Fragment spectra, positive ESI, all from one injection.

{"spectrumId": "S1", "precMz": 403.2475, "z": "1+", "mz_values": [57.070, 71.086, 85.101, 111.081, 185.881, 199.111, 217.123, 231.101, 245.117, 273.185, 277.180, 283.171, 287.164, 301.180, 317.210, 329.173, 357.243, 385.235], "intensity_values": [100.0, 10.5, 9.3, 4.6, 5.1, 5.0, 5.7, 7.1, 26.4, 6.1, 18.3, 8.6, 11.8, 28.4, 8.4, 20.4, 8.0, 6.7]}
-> Ion formula C24H35O5+; adduct and structure open. tR 6.8 min.
Peaks:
  357.243 C23H33O3+
  301.180 C19H25O3+
  287.164 C18H23O3+
  277.180 C17H25O3+
  273.185 C18H25O2+
  245.117 C15H17O3+
  231.101 C14H15O3+
  217.123 C14H17O2+
  199.111 C14H15O+
  111.081 C7H11O+
  85.101 C6H13+
  71.086 C5H11+
  57.070 C4H9+

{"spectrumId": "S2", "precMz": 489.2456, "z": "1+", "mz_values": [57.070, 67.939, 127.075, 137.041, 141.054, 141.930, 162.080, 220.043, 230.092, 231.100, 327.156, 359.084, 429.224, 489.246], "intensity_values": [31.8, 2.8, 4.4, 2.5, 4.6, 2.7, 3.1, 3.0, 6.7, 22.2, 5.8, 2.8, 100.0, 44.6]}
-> Ion C25H38NaO8+, likely [M+Na]+ of C25H38O8; structure open. tR 6.9 min.
Peaks:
  489.246 precursor
  429.224 C23H34NaO6+
  327.156 C18H24NaO4+
  231.100 C12H16NaO3+
  141.054 C7H9O3+
  127.075 C7H11O2+
  57.070 C4H9+

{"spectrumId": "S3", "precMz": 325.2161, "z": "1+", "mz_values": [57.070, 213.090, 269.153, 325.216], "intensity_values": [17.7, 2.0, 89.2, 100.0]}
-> Ion formula C22H29O2+; adduct and structure open. tR 7.0 min.
Chance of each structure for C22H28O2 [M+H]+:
  32% CC1=CC(=C2C=C(C)C(=O)C(C(C)(C)C)=C2)C=C(C(C)(C)C)C1=O
  23% CC1=CC(=C2C=C(C(C)(C)C)C(=O)C(C(C)(C)C)=C2)C=C(C)C1=O
  9% COc1ccc(C=C2C=C(C(C)(C)C)C(=O)C(C(C)(C)C)=C2)cc1
  5% CC1=CC(=Cc2cc(C(C)(C)C)c(O)c(C(C)(C)C)c2)C(=O)C=C1
  31% not listed
Peaks:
  325.216 precursor
  269.153 C18H21O2+
  57.070 C4H9+

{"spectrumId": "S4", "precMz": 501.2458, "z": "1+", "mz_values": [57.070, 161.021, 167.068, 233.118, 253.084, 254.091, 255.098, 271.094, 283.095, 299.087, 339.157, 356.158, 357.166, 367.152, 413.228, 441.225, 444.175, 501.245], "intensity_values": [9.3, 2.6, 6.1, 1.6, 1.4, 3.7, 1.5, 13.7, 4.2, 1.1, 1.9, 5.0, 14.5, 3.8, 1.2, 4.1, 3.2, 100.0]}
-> Ion C26H38NaO8+, likely [M+Na]+ of C26H38O8; structure open. tR 7.0 min.
Peaks:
  501.245 precursor
  444.175 C22H29NaO8+•
  441.225 C24H34NaO6+
  367.152 C20H24NaO5+
  357.166 C19H26NaO5+
  339.157 C19H24NaO4+
  283.095 C15H16NaO4+
  271.094 C14H16NaO4+
  255.098 C14H16NaO3+
  254.091 C14H15NaO3+•
  253.084 C14H14NaO3+
  233.118 C14H17O3+
  167.068 C7H12NaO3+
  161.021 C7H6NaO3+
  57.070 C4H9+

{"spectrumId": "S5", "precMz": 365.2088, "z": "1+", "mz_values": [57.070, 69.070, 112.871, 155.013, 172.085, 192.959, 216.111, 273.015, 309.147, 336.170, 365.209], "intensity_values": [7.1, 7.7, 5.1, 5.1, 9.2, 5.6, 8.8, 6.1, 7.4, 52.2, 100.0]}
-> Ion formula C22H30NaO3+; adduct and structure open. This ion alone may not settle the call. tR 7.0 min.
Peaks:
  365.209 precursor
  336.170 C20H25NaO3+•
  216.111 C12H17NaO2+•
  172.085 C10H13NaO+•
  69.070 C5H9+
  57.070 C4H9+

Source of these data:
Source given for the study: environmental samples
Mass spectrometer: Q Exactive
Method: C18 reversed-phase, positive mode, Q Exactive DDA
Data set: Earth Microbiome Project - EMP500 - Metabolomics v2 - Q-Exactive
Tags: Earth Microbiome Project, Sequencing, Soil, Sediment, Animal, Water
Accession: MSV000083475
